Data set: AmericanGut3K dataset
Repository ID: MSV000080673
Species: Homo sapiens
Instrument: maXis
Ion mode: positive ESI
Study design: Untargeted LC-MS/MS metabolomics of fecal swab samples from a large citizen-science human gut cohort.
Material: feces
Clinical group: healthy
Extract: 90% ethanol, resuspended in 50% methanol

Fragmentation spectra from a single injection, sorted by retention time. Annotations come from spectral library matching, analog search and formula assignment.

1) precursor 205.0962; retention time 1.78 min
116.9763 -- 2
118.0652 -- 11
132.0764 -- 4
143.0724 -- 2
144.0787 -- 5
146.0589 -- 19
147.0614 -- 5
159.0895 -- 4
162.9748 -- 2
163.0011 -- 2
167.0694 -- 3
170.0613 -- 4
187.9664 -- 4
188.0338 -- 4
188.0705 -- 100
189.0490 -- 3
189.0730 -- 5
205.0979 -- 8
Level 2: Tryptophan | C11H12N2O2 | [M+H]+ | NC(Cc1c[nH]c2ccccc12)C(=O)O Could also be O=C(O)CNCc1c[nH]c2ccccc12.
Peaks: m/z 118.0652 C8H8N+ (C3H5NO2 lost); m/z 146.0589 C9H8NO+ (C2H5NO lost); m/z 188.0705 C11H10NO2+ (NH3 lost); m/z 205.0979 C11H13N2O2+ (precursor)

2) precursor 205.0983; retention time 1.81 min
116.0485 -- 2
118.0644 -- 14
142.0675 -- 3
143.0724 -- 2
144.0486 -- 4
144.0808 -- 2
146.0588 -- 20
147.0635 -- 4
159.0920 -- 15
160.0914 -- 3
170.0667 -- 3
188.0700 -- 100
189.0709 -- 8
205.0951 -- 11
Level 2: Tryptophan | C11H12N2O2 | [M+H]+ | NC(Cc1c[nH]c2ccccc12)C(=O)O Ambiguous: O=C(O)CNCc1c[nH]c2ccccc12 fits too.
Peaks: m/z 118.0644 C8H8N+ (C3H5NO2 lost); m/z 144.0808 C10H10N+ (CH3NO2 lost); m/z 146.0588 C9H8NO+ (C2H5NO lost); m/z 159.0920 C10H11N2+ (CH2O2 lost); m/z 188.0700 C11H10NO2+ (NH3 lost); m/z 205.0951 C11H13N2O2+ (precursor)

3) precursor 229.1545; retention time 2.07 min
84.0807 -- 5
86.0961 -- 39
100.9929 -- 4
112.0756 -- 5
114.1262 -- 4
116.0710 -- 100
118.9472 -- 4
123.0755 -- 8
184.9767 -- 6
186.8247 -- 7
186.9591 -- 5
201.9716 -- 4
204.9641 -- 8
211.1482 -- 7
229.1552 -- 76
Ion C11H21N2O3+, likely [M+H]+ of C11H20N2O3; structure open. (p = 0.96).
Peaks: m/z 84.0807 C5H10N+; m/z 86.0961 C5H12N+; m/z 112.0756 C6H10NO+; m/z 116.0710 C5H10NO2+; m/z 123.0755 C3H11N2O3+; m/z 229.1552 C11H21N2O3+ (precursor)
Chance of each structure for C11H20N2O3 [M+H]+: H-Ile-Pro-OH, CCC(C)C(N)C(=O)N1CCCC1C(=O)O 0.18; Leucylproline, CC(C)CC(N)C(=O)N1CCCC1C(=O)O 0.14; other 0.68

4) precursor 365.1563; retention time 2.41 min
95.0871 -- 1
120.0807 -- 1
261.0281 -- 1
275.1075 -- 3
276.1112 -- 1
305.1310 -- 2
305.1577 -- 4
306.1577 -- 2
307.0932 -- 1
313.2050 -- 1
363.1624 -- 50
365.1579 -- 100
Unknown.

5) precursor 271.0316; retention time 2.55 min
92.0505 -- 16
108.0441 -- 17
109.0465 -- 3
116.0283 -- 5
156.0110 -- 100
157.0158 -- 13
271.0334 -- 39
sulfamethizole, C9H10N4O2S2, [M+H]+, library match (level 2). SMILES Cc1nnc(NS(=O)(=O)c2ccc(N)cc2)s1.
Peaks: m/z 108.0441 C6H6NO+; m/z 116.0283 C3H6N3S+; m/z 156.0110 C6H6NO2S+ from *S(=O)(=O)c1ccc(N)cc1; m/z 271.0334 C9H11N4O2S2+ (precursor)

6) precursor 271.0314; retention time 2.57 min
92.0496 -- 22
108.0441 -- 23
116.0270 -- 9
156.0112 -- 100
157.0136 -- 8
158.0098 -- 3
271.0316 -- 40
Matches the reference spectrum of sulfamethizole. Formula C9H10N4O2S2, ion [M+H]+, structure Cc1nnc(NS(=O)(=O)c2ccc(N)cc2)s1.
Peaks: m/z 92.0496 C6H6N+ from *c1ccc(N)cc1; m/z 108.0441 C6H6NO+; m/z 116.0270 C3H6N3S+; m/z 156.0112 C6H6NO2S+ from *S(=O)(=O)c1ccc(N)cc1; m/z 158.0098 C6H8NS2+; m/z 271.0316 C9H11N4O2S2+ (precursor)

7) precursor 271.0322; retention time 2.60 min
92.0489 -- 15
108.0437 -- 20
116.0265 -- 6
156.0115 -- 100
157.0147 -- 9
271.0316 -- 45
sulfamethizole, C9H10N4O2S2, [M+H]+, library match (level 2). SMILES n1nc(C)sc1NS(=O)(=O)c1ccc(N)cc1.
Peaks: m/z 92.0489 C6H6N+ from *c1ccc(N)cc1; m/z 108.0437 C6H6NO+; m/z 116.0265 C3H6N3S+; m/z 156.0115 C6H6NO2S+ from *S(=O)(=O)c1ccc(N)cc1; m/z 271.0316 C9H11N4O2S2+ (precursor)

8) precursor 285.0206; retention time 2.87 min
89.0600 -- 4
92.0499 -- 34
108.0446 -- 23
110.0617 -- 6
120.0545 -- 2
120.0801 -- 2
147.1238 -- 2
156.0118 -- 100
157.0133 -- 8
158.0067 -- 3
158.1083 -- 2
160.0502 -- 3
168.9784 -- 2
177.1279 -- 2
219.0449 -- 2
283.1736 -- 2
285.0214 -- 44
C10H9ClN4O2S, [M+H]+: Sulfachloropyridazine or an isomer (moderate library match). Nc1ccc(S(=O)(=O)Nc2ccc(Cl)nn2)cc1 Could also be Sulfaclozine (Nc1ccc(S(=O)(=O)Nc2cncc(Cl)n2)cc1).
Peaks: m/z 92.0499 C6H6N+; m/z 108.0446 C6H6NO+; m/z 120.0545 C6H6N3+; m/z 156.0118 C6H6NO2S+; m/z 285.0214 C10H10ClN4O2S+ (precursor)

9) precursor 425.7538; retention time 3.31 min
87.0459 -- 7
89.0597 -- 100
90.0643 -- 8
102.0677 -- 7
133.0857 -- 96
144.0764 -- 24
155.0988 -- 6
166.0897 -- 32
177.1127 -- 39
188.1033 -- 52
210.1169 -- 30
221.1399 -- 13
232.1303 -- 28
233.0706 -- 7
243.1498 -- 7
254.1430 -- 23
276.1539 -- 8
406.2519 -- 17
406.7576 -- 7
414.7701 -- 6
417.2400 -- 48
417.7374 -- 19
Not annotated.

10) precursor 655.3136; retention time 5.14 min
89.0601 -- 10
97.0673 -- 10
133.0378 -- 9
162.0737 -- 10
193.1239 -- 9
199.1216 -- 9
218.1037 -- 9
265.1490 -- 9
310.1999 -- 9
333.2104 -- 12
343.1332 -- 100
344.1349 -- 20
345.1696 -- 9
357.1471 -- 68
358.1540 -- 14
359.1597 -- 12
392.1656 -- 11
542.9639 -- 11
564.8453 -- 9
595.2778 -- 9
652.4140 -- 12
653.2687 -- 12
Level 4: C35H39FN8O4 | [M+H]+.
Peaks: m/z 193.1239 C9H18FO3+; m/z 199.1216 C13H15N2+

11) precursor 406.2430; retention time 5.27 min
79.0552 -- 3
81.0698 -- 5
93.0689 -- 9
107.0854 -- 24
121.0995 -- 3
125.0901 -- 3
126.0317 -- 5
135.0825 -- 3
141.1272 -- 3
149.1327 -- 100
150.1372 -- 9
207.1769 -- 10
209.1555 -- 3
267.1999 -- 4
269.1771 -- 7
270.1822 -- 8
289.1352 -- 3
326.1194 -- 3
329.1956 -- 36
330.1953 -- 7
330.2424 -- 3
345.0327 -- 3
Ion C19H36NO8+, likely [M+NH4]+ of C19H32O8; structure open. (p = 0.96).
Peaks: m/z 81.0698 C6H9+; m/z 93.0689 C7H9+; m/z 107.0854 C8H11+; m/z 149.1327 C11H17+; m/z 329.1956 C17H29O6+ (C2H7NO2 lost)

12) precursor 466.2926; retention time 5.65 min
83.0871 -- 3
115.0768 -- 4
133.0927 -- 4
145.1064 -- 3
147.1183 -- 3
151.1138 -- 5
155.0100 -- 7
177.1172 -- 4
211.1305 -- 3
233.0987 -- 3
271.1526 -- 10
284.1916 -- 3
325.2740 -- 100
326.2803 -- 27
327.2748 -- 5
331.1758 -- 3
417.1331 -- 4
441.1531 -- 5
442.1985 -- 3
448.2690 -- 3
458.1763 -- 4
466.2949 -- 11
Level 3: LPE 17:1 | C22H44NO7P | [M+H]+.
Peaks: m/z 155.0100 C3H8O5P+; m/z 325.2740 C20H37O3+; m/z 466.2949 C22H45NO7P+ (precursor)

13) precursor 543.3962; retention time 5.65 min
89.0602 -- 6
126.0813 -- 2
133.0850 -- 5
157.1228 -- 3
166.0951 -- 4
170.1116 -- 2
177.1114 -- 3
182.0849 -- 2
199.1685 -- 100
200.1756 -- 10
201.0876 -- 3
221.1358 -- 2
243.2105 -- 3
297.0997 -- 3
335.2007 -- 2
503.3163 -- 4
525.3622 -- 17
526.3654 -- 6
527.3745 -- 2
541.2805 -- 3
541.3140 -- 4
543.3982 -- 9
No confident match or formula.

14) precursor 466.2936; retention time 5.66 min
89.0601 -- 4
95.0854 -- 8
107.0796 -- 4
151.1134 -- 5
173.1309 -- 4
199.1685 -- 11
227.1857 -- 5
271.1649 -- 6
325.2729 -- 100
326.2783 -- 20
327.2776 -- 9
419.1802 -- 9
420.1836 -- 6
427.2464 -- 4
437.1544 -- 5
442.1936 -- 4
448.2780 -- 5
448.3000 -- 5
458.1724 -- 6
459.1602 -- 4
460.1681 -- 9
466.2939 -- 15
Level 3: LPE 17:1 | C22H44NO7P | [M+H]+.
Peaks: m/z 89.0601 C4H9O2+; m/z 95.0854 C7H11+; m/z 199.1685 C12H23O2+; m/z 271.1649 C11H28O5P+; m/z 325.2729 C20H37O3+; m/z 466.2939 C22H45NO7P+ (precursor)

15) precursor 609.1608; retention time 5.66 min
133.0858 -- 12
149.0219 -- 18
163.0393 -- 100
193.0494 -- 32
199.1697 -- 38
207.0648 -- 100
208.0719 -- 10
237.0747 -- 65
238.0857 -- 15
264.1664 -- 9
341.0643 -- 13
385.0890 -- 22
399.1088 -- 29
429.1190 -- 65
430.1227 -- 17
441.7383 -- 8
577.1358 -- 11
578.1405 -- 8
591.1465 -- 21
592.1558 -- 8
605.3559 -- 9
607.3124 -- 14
Ion C31H29O13+, likely [M+H]+ of C31H28O13; structure open. (p = 0.93).
Peaks: m/z 163.0393 C9H7O3+; m/z 193.0494 C10H9O4+; m/z 207.0648 C11H11O4+; m/z 237.0747 C12H13O5+; m/z 341.0643 C18H13O7+; m/z 385.0890 C20H17O8+; m/z 399.1088 C21H19O8+; m/z 429.1190 C22H21O9+; m/z 577.1358 C30H25O12+ (CH4O lost); m/z 591.1465 C31H27O12+ (H2O lost)

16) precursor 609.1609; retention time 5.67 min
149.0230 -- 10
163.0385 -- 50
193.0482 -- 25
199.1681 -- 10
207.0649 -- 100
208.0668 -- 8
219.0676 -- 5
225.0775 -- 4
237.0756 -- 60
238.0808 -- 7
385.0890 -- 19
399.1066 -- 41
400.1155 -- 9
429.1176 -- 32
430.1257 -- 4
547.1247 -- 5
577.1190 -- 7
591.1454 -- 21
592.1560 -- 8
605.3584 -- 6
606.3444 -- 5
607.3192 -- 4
Ion C31H29O13+, likely [M+H]+ of C31H28O13; structure open. (p = 0.95).
Peaks: m/z 149.0230 C8H5O3+; m/z 163.0385 C9H7O3+; m/z 193.0482 C10H9O4+; m/z 207.0649 C11H11O4+; m/z 237.0756 C12H13O5+; m/z 385.0890 C20H17O8+; m/z 399.1066 C21H19O8+; m/z 429.1176 C22H21O9+; m/z 547.1247 C29H23O11+ (C2H6O2 lost); m/z 591.1454 C31H27O12+ (H2O lost)

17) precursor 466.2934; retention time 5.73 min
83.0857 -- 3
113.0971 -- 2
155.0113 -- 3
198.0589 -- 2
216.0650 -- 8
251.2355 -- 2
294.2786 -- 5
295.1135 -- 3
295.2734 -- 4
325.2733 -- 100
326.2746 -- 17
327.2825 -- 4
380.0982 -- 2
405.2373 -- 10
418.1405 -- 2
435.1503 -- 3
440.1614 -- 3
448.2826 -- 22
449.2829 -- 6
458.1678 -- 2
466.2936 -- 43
LPE 17:1, C22H44NO7P, [M+H]+; lysophosphatidylethanolamine by its class-specific fragments. Double-bond position and branching are not determined.
Peaks: m/z 294.2786 C19H36NO+; m/z 325.2733 C20H37O3+; m/z 405.2373 C20H38O6P+ (C2H7NO lost); m/z 448.2826 C22H43NO6P+ (H2O lost); m/z 466.2936 C22H45NO7P+ (precursor)

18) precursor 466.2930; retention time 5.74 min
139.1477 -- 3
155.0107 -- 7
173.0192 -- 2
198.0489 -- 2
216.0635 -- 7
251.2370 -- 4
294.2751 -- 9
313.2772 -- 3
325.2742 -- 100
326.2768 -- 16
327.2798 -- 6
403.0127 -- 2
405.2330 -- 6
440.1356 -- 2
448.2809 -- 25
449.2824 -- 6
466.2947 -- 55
LPE 17:1, C22H44NO7P, [M+H]+; lysophosphatidylethanolamine by its class-specific fragments. The chain is known only by its carbons and double bonds.
Peaks: m/z 155.0107 C3H8O5P+; m/z 216.0635 C5H15NO6P+; m/z 325.2742 C20H37O3+; m/z 448.2809 C22H43NO6P+ (H2O lost); m/z 466.2947 C22H45NO7P+ (precursor)

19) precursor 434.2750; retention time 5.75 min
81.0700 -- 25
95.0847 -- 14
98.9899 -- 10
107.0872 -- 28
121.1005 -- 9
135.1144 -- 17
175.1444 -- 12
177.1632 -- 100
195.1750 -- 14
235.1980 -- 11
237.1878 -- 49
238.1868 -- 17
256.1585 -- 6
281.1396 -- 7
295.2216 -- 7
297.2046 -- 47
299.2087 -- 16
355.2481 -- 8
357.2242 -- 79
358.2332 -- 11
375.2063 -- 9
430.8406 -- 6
Ion C21H40NO8+, likely [M+NH4]+ of C21H36O8; structure open. (p = 0.94).
Peaks: m/z 81.0700 C6H9+; m/z 95.0847 C7H11+; m/z 121.1005 C9H13+; m/z 177.1632 C13H21+; m/z 195.1750 C13H23O+; m/z 297.2046 C17H29O4+; m/z 355.2481 C20H35O5+ (CH5NO3 lost); m/z 357.2242 C19H33O6+ (C2H7NO2 lost)
Chance of each structure for C21H36O8 [M+NH4]+: [7-acetyloxy-4,4-bis(3-acetyloxypropyl)heptyl] acetate, CC(=O)OCCCC(CCCOC(C)=O)(CCCOC(C)=O)CCCOC(C)=O 0.07; [(2S,3S,4R)-2,3,4-triacetyloxytridecyl] acetate, CCCCCCCCCC(OC(C)=O)C(OC(C)=O)C(COC(C)=O)OC(C)=O 0.05; other 0.88

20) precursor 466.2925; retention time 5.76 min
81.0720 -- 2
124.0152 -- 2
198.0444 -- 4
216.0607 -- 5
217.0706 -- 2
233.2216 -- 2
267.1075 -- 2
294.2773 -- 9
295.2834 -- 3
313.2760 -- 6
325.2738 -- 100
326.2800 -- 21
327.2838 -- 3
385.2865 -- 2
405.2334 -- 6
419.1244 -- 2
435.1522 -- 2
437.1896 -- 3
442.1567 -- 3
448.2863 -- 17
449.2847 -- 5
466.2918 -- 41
Level 3: LPE 17:1 | C22H44NO7P | [M+H]+. Double-bond position and branching are not determined.
Peaks: m/z 294.2773 C19H36NO+; m/z 325.2738 C20H37O3+; m/z 466.2918 C22H45NO7P+ (precursor)

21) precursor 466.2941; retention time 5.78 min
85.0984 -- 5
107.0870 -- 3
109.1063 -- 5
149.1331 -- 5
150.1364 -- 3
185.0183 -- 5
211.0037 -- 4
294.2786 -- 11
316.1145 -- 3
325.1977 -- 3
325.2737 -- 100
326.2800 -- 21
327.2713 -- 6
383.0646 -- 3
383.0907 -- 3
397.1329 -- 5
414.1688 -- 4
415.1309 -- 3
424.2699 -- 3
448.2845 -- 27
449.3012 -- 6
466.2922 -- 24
LPE 17:1, C22H44NO7P, [M+H]+; lysophosphatidylethanolamine by its class-specific fragments.
Peaks: m/z 149.1331 C11H17+; m/z 294.2786 C19H36NO+; m/z 325.2737 C20H37O3+; m/z 466.2922 C22H45NO7P+ (precursor)

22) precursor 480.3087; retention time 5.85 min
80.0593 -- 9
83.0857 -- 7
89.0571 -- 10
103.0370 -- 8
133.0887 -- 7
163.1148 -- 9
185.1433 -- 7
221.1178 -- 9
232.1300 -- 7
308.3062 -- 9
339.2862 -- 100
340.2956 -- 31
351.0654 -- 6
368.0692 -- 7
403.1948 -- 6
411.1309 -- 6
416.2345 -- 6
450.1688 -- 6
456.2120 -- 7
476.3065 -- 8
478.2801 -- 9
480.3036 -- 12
LPE 18:1, C23H46NO7P, [M+H]+; lysophosphatidylethanolamine by its class-specific fragments.
Peaks: m/z 83.0857 C6H11+; m/z 221.1178 C13H17O3+; m/z 480.3036 C23H47NO7P+ (precursor)

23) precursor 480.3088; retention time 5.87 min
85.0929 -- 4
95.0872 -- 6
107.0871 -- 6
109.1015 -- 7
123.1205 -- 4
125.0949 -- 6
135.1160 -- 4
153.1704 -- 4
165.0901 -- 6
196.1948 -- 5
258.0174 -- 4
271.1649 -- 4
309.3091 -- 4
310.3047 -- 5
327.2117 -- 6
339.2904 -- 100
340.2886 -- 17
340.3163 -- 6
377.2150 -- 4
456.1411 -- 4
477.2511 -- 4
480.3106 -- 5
Fragments are those of a lysophosphatidylethanolamine. Mass fits LPE 18:1, C23H46NO7P, as [M+H]+. The chain is known only by its carbons and double bonds.
Peaks: m/z 109.1015 C8H13+; m/z 125.0949 C8H13O+; m/z 135.1160 C10H15+; m/z 165.0901 C10H13O2+; m/z 271.1649 C11H28O5P+; m/z 339.2904 C21H39O3+; m/z 480.3106 C23H47NO7P+ (precursor)

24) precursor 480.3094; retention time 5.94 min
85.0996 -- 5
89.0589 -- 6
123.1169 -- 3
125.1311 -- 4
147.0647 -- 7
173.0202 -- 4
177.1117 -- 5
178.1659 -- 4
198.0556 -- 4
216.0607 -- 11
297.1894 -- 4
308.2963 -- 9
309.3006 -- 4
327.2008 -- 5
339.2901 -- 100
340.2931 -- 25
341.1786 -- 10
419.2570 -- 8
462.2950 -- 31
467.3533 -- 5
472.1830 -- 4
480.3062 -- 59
Level 3: LPE 18:1 | C23H46NO7P | [M+H]+.
Peaks: m/z 89.0589 C4H9O2+; m/z 147.0647 C6H11O4+; m/z 339.2901 C21H39O3+; m/z 419.2570 C21H40O6P+ (C2H7NO lost); m/z 462.2950 C23H45NO6P+ (H2O lost); m/z 480.3062 C23H47NO7P+ (precursor)

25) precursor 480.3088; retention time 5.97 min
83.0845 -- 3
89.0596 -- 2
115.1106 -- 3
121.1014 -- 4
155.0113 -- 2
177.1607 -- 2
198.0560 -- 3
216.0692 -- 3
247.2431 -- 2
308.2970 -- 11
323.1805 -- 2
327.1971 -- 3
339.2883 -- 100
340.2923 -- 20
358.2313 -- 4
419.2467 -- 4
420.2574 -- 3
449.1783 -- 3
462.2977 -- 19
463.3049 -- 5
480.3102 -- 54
LPE 18:1, C23H46NO7P, [M+H]+; lysophosphatidylethanolamine by its class-specific fragments.
Peaks: m/z 339.2883 C21H39O3+; m/z 462.2977 C23H45NO6P+ (H2O lost); m/z 480.3102 C23H47NO7P+ (precursor)
